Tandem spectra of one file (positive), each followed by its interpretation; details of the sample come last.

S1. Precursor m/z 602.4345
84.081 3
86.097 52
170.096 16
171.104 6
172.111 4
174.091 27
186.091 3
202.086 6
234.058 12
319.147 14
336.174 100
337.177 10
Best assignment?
Fragments: 336.174 C17H26N3O2S+, 174.091 C11H12NO+, 86.097 C5H12N+. Ion C35H60N3O3S+, likely [M+H]+ of C35H59N3O3S; structure open. Estimated probability 0.93. Observed at 4 s.
Candidates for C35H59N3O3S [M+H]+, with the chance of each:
21% CCCCCCCCCCCCCCCCCC(=O)NCCCCCNS(=O)(=O)c1cccc2c(N(C)C)cccc12 (in silico)
79% none of these

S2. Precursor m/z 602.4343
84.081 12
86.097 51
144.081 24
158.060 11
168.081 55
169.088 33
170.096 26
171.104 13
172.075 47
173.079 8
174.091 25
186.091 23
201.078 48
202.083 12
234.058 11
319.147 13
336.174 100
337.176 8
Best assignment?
Ion C35H60N3O3S+, likely [M+H]+ of C35H59N3O3S; structure open. Estimated probability 0.93. Observed at 45 s.
Candidates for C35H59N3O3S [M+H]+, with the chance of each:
21% CCCCCCCCCCCCCCCCCC(=O)NCCCCCNS(=O)(=O)c1cccc2c(N(C)C)cccc12 (in silico)
79% none of these

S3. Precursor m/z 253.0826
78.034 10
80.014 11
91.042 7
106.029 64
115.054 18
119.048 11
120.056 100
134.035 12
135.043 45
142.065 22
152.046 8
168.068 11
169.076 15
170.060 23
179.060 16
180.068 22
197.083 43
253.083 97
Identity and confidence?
Fragment formulas: 120.056 C6H6N3+, 106.029 C6H4NO+. Ion C12H9N6O+, likely [M+H]+ of C12H8N6O; structure open. Likely class: Benzotriazoles. Estimated probability 0.96. Observed at 45 s.
Candidates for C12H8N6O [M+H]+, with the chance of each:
18% 1-(benzotriazol-1-yloxy)benzotriazole, c1ccc2c(c1)nnn2On1nnc2ccccc21
5% 5-(2H-benzotriazol-5-yloxy)-2H-benzotriazole, c1cc2n[nH]nc2cc1Oc1ccc2n[nH]nc2c1
77% none of these

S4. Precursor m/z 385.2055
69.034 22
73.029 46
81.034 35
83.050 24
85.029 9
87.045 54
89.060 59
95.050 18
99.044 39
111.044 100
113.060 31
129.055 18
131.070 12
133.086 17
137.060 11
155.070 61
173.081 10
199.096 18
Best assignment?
Fragment formulas: 155.070 C8H11O3+, 111.044 C6H7O2+, 99.044 C5H7O2+, 89.060 C4H9O2+, 87.045 C4H7O2+, 73.029 C3H5O2+. Ion C16H33O10+, likely [M+H]+ of C16H32O10; structure open. Estimated probability 0.94. Observed at 317 s.

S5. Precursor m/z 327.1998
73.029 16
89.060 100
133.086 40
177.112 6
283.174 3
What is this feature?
Fragment formulas: 133.086 C6H13O3+, 89.060 C4H9O2+. [M+H]+ of C14H30O8: heptaethylene glycol, OCCOCCOCCOCCOCCOCCOCCO. Likely class: Organooxygen compounds. Estimated probability 0.99. Observed at 401 s.
Candidates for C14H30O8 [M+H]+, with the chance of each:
99% heptaethylene glycol, OCCOCCOCCOCCOCCOCCOCCO
1% none of these

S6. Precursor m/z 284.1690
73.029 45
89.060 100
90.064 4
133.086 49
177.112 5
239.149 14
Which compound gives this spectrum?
Peaks explained: 239.149 C10H23O6+, 177.112 C8H17O4+, 133.086 C6H13O3+, 89.060 C4H9O2+, 73.029 C3H5O2+. Ion C11H26NO7+, likely [M+NH4]+ of C11H22O7; structure open. Estimated probability 0.94. Observed at 407 s.
Candidates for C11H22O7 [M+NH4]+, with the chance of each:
21% O=COCCOCCOCCOCCOCCO (in silico)
79% none of these

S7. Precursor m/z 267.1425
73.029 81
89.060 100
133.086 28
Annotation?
Fragments: 89.060 C4H9O2+, 73.029 C3H5O2+. Ion C11H23O7+, likely [M+H]+ of C11H22O7; structure open. Estimated probability 0.99. Observed at 409 s.
Candidates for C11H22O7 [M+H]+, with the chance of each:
22% O=COCCOCCOCCOCCOCCO (in silico)
78% none of these

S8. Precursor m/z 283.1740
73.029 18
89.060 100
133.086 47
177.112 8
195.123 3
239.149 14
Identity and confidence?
Assigned ions: 239.149 C10H23O6+, 195.123 C8H19O5+, 177.112 C8H17O4+, 133.086 C6H13O3+, 89.060 C4H9O2+. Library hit: Hexaethylene glycol; C12H26O7; [M+H]+; OCCOCCOCCOCCOCCOCCO. Isomers are not excluded. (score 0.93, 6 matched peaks). Observed at 412 s.

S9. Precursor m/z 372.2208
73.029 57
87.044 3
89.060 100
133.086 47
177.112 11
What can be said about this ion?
Main product ions: 89.060 C4H9O2+, 73.029 C3H5O2+. Ion C15H34NO9+, likely [M+NH4]+ of C15H30O9; structure open. Estimated probability 0.99. Observed at 419 s.
Candidates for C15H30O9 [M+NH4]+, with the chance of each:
22% O=COCCOCCOCCOCCOCCOCCOCCO (in silico)
5% O=C(O)CCOCCOCCOCCOCCOCCOCCO
73% none of these

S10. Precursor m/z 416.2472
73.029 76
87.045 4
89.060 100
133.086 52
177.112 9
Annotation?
Peaks explained: 177.112 C8H17O4+, 133.086 C6H13O3+, 89.060 C4H9O2+, 73.029 C3H5O2+. Ion C17H38NO10+, likely [M+NH4]+ of C17H34O10; structure open. Estimated probability 0.90. Observed at 433 s.
Candidates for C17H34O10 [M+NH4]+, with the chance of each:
21% O=COCCOCCOCCOCCOCCOCCOCCOCCO (in silico)
79% none of these

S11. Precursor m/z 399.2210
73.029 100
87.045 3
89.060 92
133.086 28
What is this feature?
Ion C17H35O10+, likely [M+H]+ of C17H34O10; structure open. Estimated probability 0.93. Observed at 437 s.
Candidates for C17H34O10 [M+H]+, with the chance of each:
17% O=COCCOCCOCCOCCOCCOCCOCCOCCO (in silico)
15% O=C(O)CCOCCOCCOCCOCCOCCOCCOCCO
68% none of these

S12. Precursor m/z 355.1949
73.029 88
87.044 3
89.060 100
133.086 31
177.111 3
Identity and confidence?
Main product ions: 133.086 C6H13O3+, 89.060 C4H9O2+, 73.029 C3H5O2+. Ion C15H31O9+, likely [M+H]+ of C15H30O9; structure open. Likely class: Carboxylic acids and derivatives. Estimated probability 0.98. Observed at 448 s.
Candidates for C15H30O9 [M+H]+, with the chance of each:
22% O=COCCOCCOCCOCCOCCOCCOCCO (in silico)
78% none of these

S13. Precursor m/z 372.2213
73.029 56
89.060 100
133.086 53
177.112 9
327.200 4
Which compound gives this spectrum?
Peaks explained: 177.112 C8H17O4+, 133.086 C6H13O3+, 89.060 C4H9O2+, 73.029 C3H5O2+. Ion C15H34NO9+, likely [M+NH4]+ of C15H30O9; structure open. Likely class: Carboxylic acids and derivatives. Estimated probability 0.99. Observed at 458 s.
Candidates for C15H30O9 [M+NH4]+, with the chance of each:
22% O=COCCOCCOCCOCCOCCOCCOCCO (in silico)
5% O=C(O)CCOCCOCCOCCOCCOCCOCCO
73% none of these

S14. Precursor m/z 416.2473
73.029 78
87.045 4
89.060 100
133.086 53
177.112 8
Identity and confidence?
Fragment formulas: 89.060 C4H9O2+, 73.029 C3H5O2+. Ion C17H38NO10+, likely [M+NH4]+ of C17H34O10; structure open. Likely class: Carboxylic acids and derivatives. Estimated probability 0.90. Observed at 460 s.
Candidates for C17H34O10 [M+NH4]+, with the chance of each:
21% O=COCCOCCOCCOCCOCCOCCOCCOCCO (in silico)
79% none of these

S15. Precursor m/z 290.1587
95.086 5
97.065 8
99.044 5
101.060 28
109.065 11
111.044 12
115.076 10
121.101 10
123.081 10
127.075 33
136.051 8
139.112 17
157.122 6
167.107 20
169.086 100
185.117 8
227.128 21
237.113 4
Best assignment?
Assigned ions: 169.086 C9H13O3+, 127.075 C7H11O2+. Ion formula C13H24NO6+; adduct and structure open. Estimated probability 0.99. Observed at 465 s.

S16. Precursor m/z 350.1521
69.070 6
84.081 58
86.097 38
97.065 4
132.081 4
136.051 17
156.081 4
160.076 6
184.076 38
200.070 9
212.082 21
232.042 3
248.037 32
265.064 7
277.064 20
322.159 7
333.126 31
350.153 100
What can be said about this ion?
Assigned ions: 86.097 C5H12N+, 84.081 C5H10N+. C17H24N3O3S+ fits the precursor and fragments; [M+H]+ of C17H23N3O3S. Structure not assigned. Observed at 467 s.

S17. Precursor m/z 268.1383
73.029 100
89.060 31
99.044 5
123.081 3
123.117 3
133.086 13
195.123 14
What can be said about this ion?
Main product ions: 195.123 C8H19O5+, 89.060 C4H9O2+, 73.029 C3H5O2+. Ion C10H22NO7+, likely [M+NH4]+ of C10H18O7; structure open. Estimated probability 0.94. Observed at 468 s.
Candidates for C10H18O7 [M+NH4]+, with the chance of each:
44% 2-[2-[2-(2-formyloxyethoxy)ethoxy]ethoxy]ethyl formate, O=COCCOCCOCCOCCOC=O
6% O=CC(=O)OCCOCCOCCOCCO (in silico)
50% none of these

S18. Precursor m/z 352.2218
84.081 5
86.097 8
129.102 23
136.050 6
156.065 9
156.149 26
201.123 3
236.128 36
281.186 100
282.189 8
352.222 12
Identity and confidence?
Peaks explained: 281.186 C15H25N2O3+, 236.128 C13H18NO3+, 156.149 C8H18N3+. Formula C18H29N3O4 ([M+H]+), rings plus double bonds: 6. No structure assigned. Observed at 471 s.

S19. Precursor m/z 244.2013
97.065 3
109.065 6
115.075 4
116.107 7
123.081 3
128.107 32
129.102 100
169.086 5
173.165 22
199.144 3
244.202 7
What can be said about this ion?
Fragment formulas: 173.165 C9H21N2O+, 129.102 C6H13N2O+, 128.107 C7H14NO+. Ion formula C12H26N3O2+; adduct and structure open. Estimated probability 0.96. Observed at 481 s.

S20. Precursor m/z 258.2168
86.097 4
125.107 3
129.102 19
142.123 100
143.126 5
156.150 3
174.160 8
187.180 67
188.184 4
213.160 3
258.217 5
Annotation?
Main product ions: 187.180 C10H23N2O+, 174.160 C8H20N3O+, 142.123 C8H16NO+, 129.102 C6H13N2O+. Ion formula C13H28N3O2+; adduct and structure open. Estimated probability 0.95. Observed at 505 s.

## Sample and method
Source given for the study: environmental samples
Sample: method: carboxylic derivatization
Data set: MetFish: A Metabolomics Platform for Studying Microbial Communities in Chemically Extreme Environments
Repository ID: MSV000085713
